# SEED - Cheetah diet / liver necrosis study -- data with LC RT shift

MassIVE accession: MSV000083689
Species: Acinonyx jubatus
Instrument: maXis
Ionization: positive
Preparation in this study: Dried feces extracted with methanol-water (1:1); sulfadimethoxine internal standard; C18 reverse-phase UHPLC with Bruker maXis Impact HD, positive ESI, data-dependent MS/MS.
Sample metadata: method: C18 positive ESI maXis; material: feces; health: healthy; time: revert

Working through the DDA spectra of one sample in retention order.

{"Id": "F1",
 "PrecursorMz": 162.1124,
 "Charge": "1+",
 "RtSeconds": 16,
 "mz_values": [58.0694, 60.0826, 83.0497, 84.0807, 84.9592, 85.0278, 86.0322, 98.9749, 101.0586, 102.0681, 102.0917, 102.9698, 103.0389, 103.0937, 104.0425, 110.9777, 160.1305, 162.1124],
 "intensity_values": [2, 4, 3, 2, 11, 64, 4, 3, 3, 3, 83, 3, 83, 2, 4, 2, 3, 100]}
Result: The ion is C7H16NO3+.
Peak assignments: 162.1124: precursor; 103.0389: C4H7O3+ (loss of C3H9N); 102.0917: C5H12NO+ (loss of C2H4O2); 85.0278: C4H5O2+ (loss of C3H11NO)

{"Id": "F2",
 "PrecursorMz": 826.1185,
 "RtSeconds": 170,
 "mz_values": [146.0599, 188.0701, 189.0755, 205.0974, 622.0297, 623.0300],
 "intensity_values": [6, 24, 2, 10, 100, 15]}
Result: Unknown.

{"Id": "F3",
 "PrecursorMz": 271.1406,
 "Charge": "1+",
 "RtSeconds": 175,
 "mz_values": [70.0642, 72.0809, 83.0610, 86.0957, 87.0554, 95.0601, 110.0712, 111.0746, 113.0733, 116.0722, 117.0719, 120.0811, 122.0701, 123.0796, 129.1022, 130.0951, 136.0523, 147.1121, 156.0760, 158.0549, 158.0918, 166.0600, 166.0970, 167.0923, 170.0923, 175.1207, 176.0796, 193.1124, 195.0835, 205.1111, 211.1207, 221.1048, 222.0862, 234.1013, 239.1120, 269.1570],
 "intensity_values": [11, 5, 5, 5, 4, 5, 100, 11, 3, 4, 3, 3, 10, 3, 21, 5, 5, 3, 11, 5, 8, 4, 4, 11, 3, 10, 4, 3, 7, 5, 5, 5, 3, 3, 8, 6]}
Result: Likely formula C11H18N4O4 ([M+H]+, ion C11H19N4O4+). Class: Carboxylic acids and derivatives.
Peak assignments: 167.0923: C7H11N4O+; 158.0918: C6H12N3O2+; 156.0760: C6H10N3O2+; 129.1022: C6H13N2O+; 110.0712: C5H8N3+; 95.0601: C5H7N2+; 86.0957: C5H12N+; 83.0610: C4H7N2+; 72.0809: C4H10N+; 70.0642: C4H8N+

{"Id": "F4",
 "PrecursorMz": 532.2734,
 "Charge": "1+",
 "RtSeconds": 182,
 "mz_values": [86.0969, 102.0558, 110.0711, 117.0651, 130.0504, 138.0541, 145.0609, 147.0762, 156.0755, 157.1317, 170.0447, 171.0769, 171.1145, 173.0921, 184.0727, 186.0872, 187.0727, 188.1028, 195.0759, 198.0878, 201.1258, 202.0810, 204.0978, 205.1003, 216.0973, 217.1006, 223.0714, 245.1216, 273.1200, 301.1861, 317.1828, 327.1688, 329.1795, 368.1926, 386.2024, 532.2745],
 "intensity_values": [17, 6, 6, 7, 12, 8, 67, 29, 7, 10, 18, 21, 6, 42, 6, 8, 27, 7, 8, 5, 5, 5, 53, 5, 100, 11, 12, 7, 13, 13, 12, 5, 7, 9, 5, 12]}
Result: Likely formula C21H37N7O9 ([M+H]+, ion C21H38N7O9+).
Peak assignments: 532.2745: precursor; 386.2024: C16H28N5O6+; 317.1828: C13H25N4O5+; 273.1200: C10H17N4O5+; 223.0714: C10H11N2O4+; 216.0973: C8H14N3O4+; 204.0978: C7H14N3O4+; 198.0878: C8H12N3O3+; 195.0759: C9H11N2O3+; 188.1028: C7H14N3O3+; 187.0727: C8H7N6+; 186.0872: C7H12N3O3+; 173.0921: C7H13N2O3+; 171.0769: C7H11N2O3+; 170.0447: C7H8NO4+; 147.0762: C5H11N2O3+; 145.0609: C5H9N2O3+; 138.0541: C7H8NO2+; 130.0504: C5H8NO3+; 117.0651: C4H9N2O2+; 110.0711: C5H8N3+; 102.0558: C4H8NO2+; 86.0969: C5H12N+

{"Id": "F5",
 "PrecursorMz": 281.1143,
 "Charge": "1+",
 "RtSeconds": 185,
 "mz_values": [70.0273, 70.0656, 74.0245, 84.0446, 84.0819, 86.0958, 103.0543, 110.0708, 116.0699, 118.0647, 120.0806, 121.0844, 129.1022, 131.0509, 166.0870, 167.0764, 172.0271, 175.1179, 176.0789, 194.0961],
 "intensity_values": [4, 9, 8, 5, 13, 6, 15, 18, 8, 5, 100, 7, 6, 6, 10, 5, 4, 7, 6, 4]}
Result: Likely formula C13H16N2O5 ([M+H]+, ion C13H17N2O5+).
Structure candidates for C13H16N2O5 [M+H]+, most likely first: 31% beta-aspartyl-phenylalanine, NC(CC(=O)NC(Cc1ccccc1)C(=O)O)C(=O)O; 6% Asp-Phe, NC(CC(=O)O)C(=O)NC(Cc1ccccc1)C(=O)O; 63% other
Peak assignments: 166.0870: C9H12NO2+; 129.1022: C6H13N2O+; 120.0806: C8H10N+; 118.0647: C8H8N+; 116.0699: C5H10NO2+; 103.0543: C8H7+; 86.0958: C5H12N+; 84.0446: C4H6NO+; 74.0245: C2H4NO2+; 70.0656: C4H8N+

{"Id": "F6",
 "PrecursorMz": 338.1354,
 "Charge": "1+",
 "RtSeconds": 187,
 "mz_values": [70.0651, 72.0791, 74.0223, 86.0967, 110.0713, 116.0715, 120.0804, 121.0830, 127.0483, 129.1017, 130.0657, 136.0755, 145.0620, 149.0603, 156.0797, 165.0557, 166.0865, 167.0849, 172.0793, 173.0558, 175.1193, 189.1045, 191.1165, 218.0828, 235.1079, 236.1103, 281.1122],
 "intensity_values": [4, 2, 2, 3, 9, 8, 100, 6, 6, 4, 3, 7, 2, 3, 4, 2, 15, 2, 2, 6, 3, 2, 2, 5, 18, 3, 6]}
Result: Likely formula C15H19N3O6 ([M+H]+, ion C15H20N3O6+).
Structure candidates for C15H19N3O6 [M+H]+, most likely first: 54% Gly-Asp-Phe, NCC(=O)NC(CC(=O)O)C(=O)NC(Cc1ccccc1)C(=O)O; 46% other
Peak assignments: 281.1122: C13H17N2O5+ (loss of C2H3NO); 235.1079: C12H15N2O3+; 173.0558: C6H9N2O4+; 166.0865: C9H12NO2+; 136.0755: C8H10NO+; 129.1017: C6H13N2O+; 120.0804: C8H10N+; 116.0715: C5H10NO2+; 110.0713: C5H8N3+; 70.0651: C4H8N+

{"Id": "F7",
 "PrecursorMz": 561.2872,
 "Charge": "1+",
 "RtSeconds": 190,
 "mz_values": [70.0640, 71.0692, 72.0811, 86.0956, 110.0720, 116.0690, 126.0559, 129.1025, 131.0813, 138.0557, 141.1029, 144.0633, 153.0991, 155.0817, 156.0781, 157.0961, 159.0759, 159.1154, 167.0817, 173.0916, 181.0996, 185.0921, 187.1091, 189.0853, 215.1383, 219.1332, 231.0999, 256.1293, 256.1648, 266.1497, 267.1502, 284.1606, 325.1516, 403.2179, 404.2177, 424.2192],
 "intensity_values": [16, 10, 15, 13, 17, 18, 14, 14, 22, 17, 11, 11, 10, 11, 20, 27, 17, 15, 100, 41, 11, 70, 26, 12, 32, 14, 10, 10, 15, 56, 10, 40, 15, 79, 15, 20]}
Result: Likely formula C23H40N6O10 ([M+H]+, ion C23H41N6O10+). Class: Polypeptides.
Peak assignments: 404.2177: C21H30N3O5+; 403.2179: C17H31N4O7+; 325.1516: C14H21N4O5+; 284.1606: C13H22N3O4+; 266.1497: C13H20N3O3+; 256.1648: C12H22N3O3+; 256.1293: C11H18N3O4+; 231.0999: C12H13N3O2+•; 219.1332: C9H19N2O4+; 215.1383: C10H19N2O3+; 185.0921: C8H13N2O3+; 173.0916: C7H13N2O3+; 167.0817: C8H11N2O2+; 159.0759: C6H11N2O3+; 155.0817: C7H11N2O2+; 141.1029: C7H13N2O+; 138.0557: C7H8NO2+; 131.0813: C5H11N2O2+; 129.1025: C6H13N2O+; 126.0559: C6H8NO2+; 110.0720: C5H8N3+; 86.0956: C5H12N+; 72.0811: C4H10N+

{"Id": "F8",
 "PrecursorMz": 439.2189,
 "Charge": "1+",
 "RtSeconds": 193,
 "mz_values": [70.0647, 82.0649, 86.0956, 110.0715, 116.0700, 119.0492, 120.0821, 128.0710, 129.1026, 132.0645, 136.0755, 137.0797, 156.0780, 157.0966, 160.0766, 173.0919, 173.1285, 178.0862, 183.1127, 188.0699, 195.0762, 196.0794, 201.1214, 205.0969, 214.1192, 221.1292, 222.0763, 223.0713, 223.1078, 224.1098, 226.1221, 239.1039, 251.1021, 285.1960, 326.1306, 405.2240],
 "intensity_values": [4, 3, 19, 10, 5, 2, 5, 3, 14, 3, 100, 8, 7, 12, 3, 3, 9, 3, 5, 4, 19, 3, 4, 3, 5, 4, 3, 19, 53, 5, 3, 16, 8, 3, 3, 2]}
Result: Likely formula C20H30N4O7 ([M+H]+, ion C20H31N4O7+). Class: Polypeptides.
Structure candidates for C20H30N4O7 [M+H]+, most likely first: 11% CC(C)CC(N)C(=O)NC(CO)C(=O)NC(Cc1ccc(O)cc1)C(=O)NCC(=O)O (in silico); 6% CCC(C)C(N)C(=O)NC(CO)C(=O)NC(Cc1ccc(O)cc1)C(=O)NCC(=O)O (in silico); 83% other
Peak assignments: 251.1021: C12H15N2O4+; 223.1078: C11H15N2O3+; 223.0713: C10H11N2O4+; 214.1192: C9H16N3O3+; 195.0762: C9H11N2O3+; 183.1127: C9H15N2O2+; 173.1285: C8H17N2O2+; 157.0966: C7H13N2O2+; 136.0755: C8H10NO+; 129.1026: C6H13N2O+; 116.0700: C5H10NO2+; 110.0715: C5H8N3+; 86.0956: C5H12N+
